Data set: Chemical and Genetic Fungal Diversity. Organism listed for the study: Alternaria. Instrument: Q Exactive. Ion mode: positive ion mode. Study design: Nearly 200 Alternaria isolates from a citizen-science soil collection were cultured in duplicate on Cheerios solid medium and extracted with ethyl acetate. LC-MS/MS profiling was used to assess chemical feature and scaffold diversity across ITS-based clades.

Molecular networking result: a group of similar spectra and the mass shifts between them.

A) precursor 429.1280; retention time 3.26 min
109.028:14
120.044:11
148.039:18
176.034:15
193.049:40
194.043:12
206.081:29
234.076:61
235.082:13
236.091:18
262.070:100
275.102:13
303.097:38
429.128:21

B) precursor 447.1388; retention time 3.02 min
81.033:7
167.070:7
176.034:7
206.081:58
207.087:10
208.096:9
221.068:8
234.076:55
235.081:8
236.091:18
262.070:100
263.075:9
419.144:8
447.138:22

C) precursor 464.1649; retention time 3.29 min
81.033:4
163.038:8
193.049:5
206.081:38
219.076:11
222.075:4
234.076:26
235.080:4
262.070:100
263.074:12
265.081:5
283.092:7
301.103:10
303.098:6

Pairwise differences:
B vs A: delta m/z 18.011, +H2O
C vs B: delta m/z 17.026, +H3N

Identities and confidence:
B: [M+H]+ of C21H22N2O9. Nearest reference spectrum Trichodermamide C, COc1ccc2cc(N(C)C(=O)C3=NOC4C(O)C=CC(O)C4(O)C3)c(=O)oc2c1OC; the fit is partial, so an isomer is as likely. Compound class: Phenylpropanoids and polyketides > Coumarins and derivatives.
A: C21H21N2O8+; most likely C21H20N2O8 as [M+H]+. No structure assigned. Likely class: Coumarins and derivatives.
C: The ion is C21H26N3O9+. Likely class: Coumarins and derivatives.
